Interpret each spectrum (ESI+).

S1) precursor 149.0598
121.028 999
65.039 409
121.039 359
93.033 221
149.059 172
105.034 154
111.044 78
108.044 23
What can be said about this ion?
Composition C9H9O2+; not identified further. (p = 1.00). Retention 704 s. CE 40.
Peak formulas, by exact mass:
m/z 65.039 C5H5+ (C4H4O2 lost)
m/z 93.033 C6H5O+ (C3H4O lost)
m/z 105.034 C7H5O+ (C2H4O lost)
m/z 111.044 C6H7O2+ (C3H2 lost)
m/z 121.028 C7H5O2+ (C2H4 lost)
m/z 149.059 precursor
Candidates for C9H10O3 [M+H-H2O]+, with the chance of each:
Ethyl salicylate, CCOC(=O)c1ccccc1O 0.20
2-Ethoxybenzoic acid, CCOc1ccccc1C(=O)O 0.03
other 0.77

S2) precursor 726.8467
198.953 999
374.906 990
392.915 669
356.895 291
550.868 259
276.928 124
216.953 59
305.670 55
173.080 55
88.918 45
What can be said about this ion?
No confident match or formula. Retention 705 s. CE 40.

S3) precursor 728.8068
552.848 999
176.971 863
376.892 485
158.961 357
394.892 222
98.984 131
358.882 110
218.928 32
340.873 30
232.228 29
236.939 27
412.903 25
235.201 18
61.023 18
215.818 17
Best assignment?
Unknown. Retention 704 s. CE 40.

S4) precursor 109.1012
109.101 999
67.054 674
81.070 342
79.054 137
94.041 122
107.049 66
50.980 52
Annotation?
Composition C8H13+; not identified further. (p = 1.00). Retention 705 s. CE 40.
Peak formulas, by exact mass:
m/z 67.054 C5H7+ (C3H6 lost)
m/z 79.054 C6H7+ (C2H6 lost)
m/z 81.070 C6H9+ (C2H4 lost)
m/z 109.101 precursor

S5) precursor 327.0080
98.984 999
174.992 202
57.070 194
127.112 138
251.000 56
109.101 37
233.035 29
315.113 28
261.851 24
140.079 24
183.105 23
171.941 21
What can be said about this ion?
Composition C9H19Cl3O4P+; not identified further. Likely class: Organic phosphoric acids and derivatives. (p = 0.98). Retention 704 s. CE 40.
Peak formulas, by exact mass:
m/z 57.070 C4H9+
m/z 127.112 C8H15O+
Candidates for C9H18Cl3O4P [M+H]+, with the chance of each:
Tris(1-chloro-2-propyl)phosphate, CC(CCl)OP(=O)(OC(C)CCl)OC(C)CCl 0.28
bis(1-chloropropan-2-yl) 2-chloropropyl phosphate, CC(Cl)COP(=O)(OC(C)CCl)OC(C)CCl 0.05
Tris(2-chloropropyl) phosphate, CC(Cl)COP(=O)(OCC(C)Cl)OCC(C)Cl 0.04
other 0.63

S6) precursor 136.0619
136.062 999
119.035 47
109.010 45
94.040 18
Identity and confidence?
Composition C5H6N5+; not identified further. (p = 1.00). Retention 705 s. CE 40.
Peak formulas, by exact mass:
m/z 94.040 C4H4N3+ (CH2N2 lost)
m/z 119.035 C5H3N4+ (NH3 lost)
m/z 136.062 precursor

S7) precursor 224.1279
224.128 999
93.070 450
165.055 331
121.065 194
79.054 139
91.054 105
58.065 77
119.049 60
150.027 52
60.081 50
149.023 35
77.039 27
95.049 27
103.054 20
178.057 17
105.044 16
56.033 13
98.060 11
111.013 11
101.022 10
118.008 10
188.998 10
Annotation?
Composition C12H18NO3+; not identified further. (p = 1.00). Retention 703 s. CE 40.
Peak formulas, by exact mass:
m/z 58.065 C3H8N+
m/z 60.081 C3H10N+
m/z 77.039 C6H5+
m/z 79.054 C6H7+
m/z 91.054 C7H7+
m/z 93.070 C7H9+
m/z 95.049 C6H7O+
m/z 103.054 C8H7+
m/z 119.049 C8H7O+
m/z 121.065 C8H9O+
m/z 165.055 C9H9O3+ (C3H9N lost)
m/z 224.128 precursor
Candidates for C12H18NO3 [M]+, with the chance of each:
tyrosine betaine, C[N+](C)(C)C(Cc1ccc(O)cc1)C(=O)O 0.10
C[N+](C)(C)CC(OC(=O)O)c1ccccc1 (in silico) 0.05
other 0.85

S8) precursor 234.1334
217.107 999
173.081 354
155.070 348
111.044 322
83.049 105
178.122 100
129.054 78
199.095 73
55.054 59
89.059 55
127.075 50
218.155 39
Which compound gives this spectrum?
Composition C10H20NO5+; not identified further. (p = 1.00). Retention 705 s. CE 40.
Peak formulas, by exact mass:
m/z 55.054 C4H7+
m/z 83.049 C5H7O+
m/z 89.059 C4H9O2+
m/z 111.044 C6H7O2+
m/z 127.075 C7H11O2+
m/z 129.054 C6H9O3+
m/z 155.070 C8H11O3+ (C2H9NO2 lost)
m/z 173.081 C8H13O4+ (C2H7NO lost)
m/z 217.107 C10H17O5+ (NH3 lost)

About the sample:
Mass spectrometer: Thermo Q Exactive HF-X Orbitrap
Run type: pooled QC
Method: data-dependent MS/MS, positive mode
Sample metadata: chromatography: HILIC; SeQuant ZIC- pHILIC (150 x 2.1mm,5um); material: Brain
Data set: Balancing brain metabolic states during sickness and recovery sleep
